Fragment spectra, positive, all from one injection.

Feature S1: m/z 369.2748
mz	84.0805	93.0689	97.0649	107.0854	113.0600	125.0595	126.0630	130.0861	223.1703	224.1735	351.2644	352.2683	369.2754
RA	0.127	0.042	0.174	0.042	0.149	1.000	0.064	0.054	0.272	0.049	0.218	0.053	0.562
ion	C5H10N+	-	C6H9O+	C8H11+	C6H9O2+	C7H9O2+	-	C6H12NO2+	-	-	C20H35N2O3+	-	C20H37N2O4+ (precursor)
ID: Likely formula C20H36N2O4 ([M+H]+, ion C20H37N2O4+). Confidence 0.77. Elutes at 519 s.

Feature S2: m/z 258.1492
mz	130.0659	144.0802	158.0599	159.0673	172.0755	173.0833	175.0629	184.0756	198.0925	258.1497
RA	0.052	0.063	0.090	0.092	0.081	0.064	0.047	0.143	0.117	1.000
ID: No annotation. Elutes at 505 s.

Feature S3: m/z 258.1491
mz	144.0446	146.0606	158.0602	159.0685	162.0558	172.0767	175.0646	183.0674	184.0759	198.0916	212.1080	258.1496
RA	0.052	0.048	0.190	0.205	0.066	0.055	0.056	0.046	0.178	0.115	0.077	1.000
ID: Unassigned. Elutes at 520 s.

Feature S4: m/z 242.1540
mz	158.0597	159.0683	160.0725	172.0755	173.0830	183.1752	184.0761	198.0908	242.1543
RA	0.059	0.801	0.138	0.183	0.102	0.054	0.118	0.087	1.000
ion	C10H8NO+ (*Cc1cc(=O)c2ccccc2[nH]1)	C10H9NO+•	-	C11H10NO+	C11H11NO+•	-	C12H10NO+ (*C=CCc1cc(=O)c2ccccc2[nH]1)	C13H12NO+	C16H20NO+ (precursor)
ID: Level 2: 2-(hept-2-en-1-yl)quinolin-4(1H)-one | C16H19NO | [M+H]+ | CCCCC=CCc1cc(=O)c2ccccc2[nH]1. Elutes at 518 s.

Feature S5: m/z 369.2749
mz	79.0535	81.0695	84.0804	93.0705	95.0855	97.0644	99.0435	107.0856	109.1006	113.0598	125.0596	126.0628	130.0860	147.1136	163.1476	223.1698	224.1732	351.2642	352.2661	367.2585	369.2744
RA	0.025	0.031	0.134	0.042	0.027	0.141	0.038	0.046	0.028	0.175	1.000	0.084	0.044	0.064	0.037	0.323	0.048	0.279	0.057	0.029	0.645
ion	-	-	C5H10N+	C7H9+	-	C6H9O+	-	C8H11+	-	C6H9O2+	C7H9O2+	-	C6H12NO2+	C6H15N2O2+	-	C14H23O2+	-	C20H35N2O3+	-	-	C20H37N2O4+ (precursor)
ID: Likely formula C20H36N2O4 ([M+H]+, ion C20H37N2O4+). Confidence 0.77. Elutes at 505 s.

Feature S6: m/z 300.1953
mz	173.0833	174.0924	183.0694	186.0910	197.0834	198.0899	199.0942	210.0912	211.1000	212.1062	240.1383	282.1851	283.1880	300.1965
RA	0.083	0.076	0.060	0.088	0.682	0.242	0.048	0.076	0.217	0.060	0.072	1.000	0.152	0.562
ion	-	-	-	C12H12NO+	C13H11NO+•	-	-	-	C14H13NO+•	-	C16H18NO+	C19H24NO+	-	C19H26NO2+ (precursor)
ID: Likely formula C19H25NO2 ([M+H]+, ion C19H26NO2+). Confidence 0.98. Elutes at 517 s.
Structure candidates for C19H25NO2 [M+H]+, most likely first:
  2-[(E)-1-hydroxynon-2-enyl]-3-methyl-1H-quinolin-4-one, CCCCCCC=CC(O)c1[nH]c2ccccc2c(=O)c1C, p=0.33
  none of these, p=0.67

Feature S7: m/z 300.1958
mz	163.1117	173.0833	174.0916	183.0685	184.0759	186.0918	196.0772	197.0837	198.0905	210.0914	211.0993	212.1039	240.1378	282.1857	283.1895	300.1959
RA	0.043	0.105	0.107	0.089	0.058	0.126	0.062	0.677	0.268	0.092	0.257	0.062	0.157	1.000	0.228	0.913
ion	C11H15O+	C11H11NO+•	C11H12NO+	-	C12H10NO+	C12H12NO+	-	C13H11NO+•	C13H12NO+	-	C14H13NO+•	-	C16H18NO+	C19H24NO+	-	C19H26NO2+ (precursor)
ID: Likely formula C19H25NO2 ([M+H]+, ion C19H26NO2+). Class: Quinolines and derivatives. Confidence 0.98. Elutes at 518 s.
Structure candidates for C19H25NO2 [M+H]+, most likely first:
  2-[(E)-1-hydroxynon-2-enyl]-3-methyl-1H-quinolin-4-one, CCCCCCC=CC(O)c1[nH]c2ccccc2c(=O)c1C, p=0.33
  none of these, p=0.67

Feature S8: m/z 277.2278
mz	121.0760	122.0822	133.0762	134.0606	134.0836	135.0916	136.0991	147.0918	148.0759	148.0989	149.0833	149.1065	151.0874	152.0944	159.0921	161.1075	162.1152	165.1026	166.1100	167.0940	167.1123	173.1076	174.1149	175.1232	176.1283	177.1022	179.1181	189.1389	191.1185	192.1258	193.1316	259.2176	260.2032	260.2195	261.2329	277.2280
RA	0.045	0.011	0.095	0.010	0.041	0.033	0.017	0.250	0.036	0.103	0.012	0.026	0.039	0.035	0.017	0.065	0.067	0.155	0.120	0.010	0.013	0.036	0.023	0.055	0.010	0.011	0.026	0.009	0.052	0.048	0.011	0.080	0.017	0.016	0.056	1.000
ion	C7H9N2+	-	C8H9N2+	-	C8H10N2+•	C8H11N2+	-	C9H11N2+	C9H10NO+	C9H12N2+•	-	C9H13N2+	C8H11N2O+	C8H12N2O+•	-	C10H13N2+	C10H14N2+•	C9H13N2O+	C9H14N2O+•	-	-	-	-	C11H15N2+	-	C10H13N2O+	C10H15N2O+	-	C11H15N2O+	C11H16N2O+•	-	C17H27N2+	-	-	-	C17H29N2O+ (precursor)
ID: Ion formula C17H29N2O+; adduct and structure open. Confidence 0.92. Elutes at 508 s.

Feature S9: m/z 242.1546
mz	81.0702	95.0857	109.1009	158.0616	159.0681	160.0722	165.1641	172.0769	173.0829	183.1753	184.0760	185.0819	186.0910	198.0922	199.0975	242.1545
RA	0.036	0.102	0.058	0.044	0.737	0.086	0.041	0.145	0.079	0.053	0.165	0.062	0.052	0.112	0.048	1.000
ion	C6H9+	C7H11+	C8H13+	-	C10H9NO+•	-	-	-	C11H11NO+•	-	C12H10NO+	-	C12H12NO+	C13H12NO+	-	C16H20NO+ (precursor)
ID: Ion formula C16H20NO+; adduct and structure open. Class: Quinolines and derivatives. Confidence 1.00. Elutes at 512 s.

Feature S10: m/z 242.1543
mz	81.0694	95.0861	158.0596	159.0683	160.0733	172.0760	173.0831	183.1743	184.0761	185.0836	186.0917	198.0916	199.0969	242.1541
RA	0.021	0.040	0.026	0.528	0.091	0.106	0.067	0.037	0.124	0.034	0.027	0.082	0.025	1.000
ion	-	-	C10H8NO+ (*Cc1cc(=O)c2ccccc2[nH]1)	C10H9NO+•	-	C11H10NO+	C11H11NO+•	-	C12H10NO+ (*C=CCc1cc(=O)c2ccccc2[nH]1)	-	C12H12NO+ (*C=CCc1cc(=O)c2ccccc2[nH]1)	C13H12NO+	-	C16H20NO+ (precursor)
ID: Level 2: 2-(hept-2-en-1-yl)quinolin-4(1H)-one | C16H19NO | [M+H]+ | CCCCC=CCc1cc(=O)c2ccccc2[nH]1. Elutes at 511 s.

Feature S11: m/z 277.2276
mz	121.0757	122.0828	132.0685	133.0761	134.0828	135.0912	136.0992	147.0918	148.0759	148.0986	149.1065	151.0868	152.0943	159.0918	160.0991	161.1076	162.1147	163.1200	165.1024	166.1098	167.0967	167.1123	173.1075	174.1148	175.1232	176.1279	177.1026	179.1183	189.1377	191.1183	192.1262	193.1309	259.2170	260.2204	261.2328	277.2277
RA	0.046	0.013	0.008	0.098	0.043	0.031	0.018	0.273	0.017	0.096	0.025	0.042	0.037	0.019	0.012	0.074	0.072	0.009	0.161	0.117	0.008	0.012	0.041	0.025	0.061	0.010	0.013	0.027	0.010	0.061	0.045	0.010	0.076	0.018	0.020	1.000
ion	C7H9N2+	-	-	C8H9N2+	-	C8H11N2+	-	C9H11N2+	C9H10NO+	C9H12N2+•	C9H13N2+	C8H11N2O+	C8H12N2O+•	-	-	C10H13N2+	C10H14N2+•	-	C9H13N2O+	C9H14N2O+•	-	-	-	-	C11H15N2+	-	C10H13N2O+	C10H15N2O+	-	C11H15N2O+	C11H16N2O+•	-	C17H27N2+	-	-	C17H29N2O+ (precursor)
ID: Ion formula C17H29N2O+; adduct and structure open. Confidence 0.92. Elutes at 510 s.

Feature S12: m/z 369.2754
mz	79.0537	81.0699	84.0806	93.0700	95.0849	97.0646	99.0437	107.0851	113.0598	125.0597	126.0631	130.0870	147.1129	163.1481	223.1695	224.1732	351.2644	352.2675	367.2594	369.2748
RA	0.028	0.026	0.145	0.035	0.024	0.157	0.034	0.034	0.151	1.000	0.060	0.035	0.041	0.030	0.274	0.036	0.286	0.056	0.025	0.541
ion	-	-	C5H10N+	-	-	C6H9O+	-	-	C6H9O2+	C7H9O2+	-	-	C6H15N2O2+	-	C14H23O2+	-	C20H35N2O3+	-	-	C20H37N2O4+ (precursor)
ID: Likely formula C20H36N2O4 ([M+H]+, ion C20H37N2O4+). Confidence 0.77. Elutes at 506 s.

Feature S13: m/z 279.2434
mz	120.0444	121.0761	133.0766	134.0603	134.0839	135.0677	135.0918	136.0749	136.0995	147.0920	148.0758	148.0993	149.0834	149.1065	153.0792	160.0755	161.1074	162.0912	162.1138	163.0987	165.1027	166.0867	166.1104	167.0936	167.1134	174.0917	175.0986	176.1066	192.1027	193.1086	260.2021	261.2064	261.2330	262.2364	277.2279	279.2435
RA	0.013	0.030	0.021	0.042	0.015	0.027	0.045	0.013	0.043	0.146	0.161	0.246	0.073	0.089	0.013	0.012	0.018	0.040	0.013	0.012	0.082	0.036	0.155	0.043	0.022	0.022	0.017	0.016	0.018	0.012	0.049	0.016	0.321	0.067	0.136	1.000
ion	C7H6NO+	C7H9N2+	C8H9N2+	C8H8NO+	-	-	C8H11N2+	-	C8H12N2+•	C9H11N2+	C9H10NO+	C9H12N2+•	C9H11NO+•	C9H13N2+	-	-	-	-	-	-	C9H13N2O+	-	C9H14N2O+•	-	-	-	-	-	-	-	-	-	C17H29N2+	-	-	C17H31N2O+ (precursor)
ID: Likely formula C17H30N2O ([M+H]+, ion C17H31N2O+). Confidence 0.73. Elutes at 506 s.

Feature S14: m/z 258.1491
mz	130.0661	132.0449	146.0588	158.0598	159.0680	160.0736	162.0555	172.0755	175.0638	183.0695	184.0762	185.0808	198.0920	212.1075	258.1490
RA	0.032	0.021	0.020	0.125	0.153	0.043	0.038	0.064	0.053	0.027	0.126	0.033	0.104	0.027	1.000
ion	-	C8H6NO+	-	C10H8NO+	C10H9NO+•	-	C9H8NO2+	C11H10NO+	-	-	C12H10NO+	-	C13H12NO+	C14H14NO+	C16H20NO2+ (precursor)
ID: Ion C16H20NO2+; neutral C16H19NO2, RDBE 8; structure open. Elutes at 507 s.

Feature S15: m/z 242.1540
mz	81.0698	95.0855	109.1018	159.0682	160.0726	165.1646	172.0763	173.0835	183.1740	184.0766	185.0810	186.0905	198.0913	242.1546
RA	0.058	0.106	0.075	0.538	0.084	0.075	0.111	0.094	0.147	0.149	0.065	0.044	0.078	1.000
ion	C6H9+	C7H11+	C8H13+	C10H9NO+•	-	-	C11H10NO+	C11H11NO+•	-	C12H10NO+	-	C12H12NO+	C13H12NO+	C16H20NO+ (precursor)
ID: Ion formula C16H20NO+; adduct and structure open. Confidence 1.00. Elutes at 513 s.

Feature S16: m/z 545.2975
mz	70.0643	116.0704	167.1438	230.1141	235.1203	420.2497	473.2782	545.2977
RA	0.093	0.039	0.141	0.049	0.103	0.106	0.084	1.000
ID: Unknown. Elutes at 508 s.

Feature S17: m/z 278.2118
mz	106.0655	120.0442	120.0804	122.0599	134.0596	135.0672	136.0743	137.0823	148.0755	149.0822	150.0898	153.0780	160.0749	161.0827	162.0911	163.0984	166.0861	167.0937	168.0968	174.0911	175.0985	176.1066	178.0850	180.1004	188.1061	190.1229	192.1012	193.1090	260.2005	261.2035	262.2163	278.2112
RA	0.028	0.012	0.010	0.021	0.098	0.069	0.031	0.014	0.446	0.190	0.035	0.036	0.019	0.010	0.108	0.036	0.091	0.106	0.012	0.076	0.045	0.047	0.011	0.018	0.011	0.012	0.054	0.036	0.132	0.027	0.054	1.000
ion	C7H8N+	-	-	C7H8NO+	C8H8NO+	C8H9NO+•	-	-	C9H10NO+	-	-	-	-	-	C10H12NO+	-	C9H12NO2+	C9H13NO2+•	-	-	C11H13NO+•	C11H14NO+	-	-	-	-	C11H14NO2+	-	C17H26NO+	-	-	C17H28NO2+ (precursor)
ID: Ion formula C17H28NO2+; adduct and structure open. Confidence 1.00. Elutes at 502 s.

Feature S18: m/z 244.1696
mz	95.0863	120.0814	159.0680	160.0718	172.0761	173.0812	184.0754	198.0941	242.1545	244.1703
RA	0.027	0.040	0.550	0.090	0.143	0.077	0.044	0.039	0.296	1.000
ion	C7H11+	C8H10N+	C10H9NO+•	-	C11H10NO+ (*CCc1cc(=O)c2ccccc2[nH]1)	-	-	-	-	C16H22NO+ (precursor)
ID: C16H21NO, seen as [M+H]+; assigned to HHQ, CCCCCCCc1cc(=O)c2ccccc2[nH]1. Class: Quinolines and derivatives. Confidence 0.95. Elutes at 519 s.
Structure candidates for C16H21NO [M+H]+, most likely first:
  HHQ, CCCCCCCc1cc(=O)c2ccccc2[nH]1, p=0.95
  none of these, p=0.05

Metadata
Sample origin: Burkholderia thailandensis
MS platform: impact II
Material: bacterial culture extract
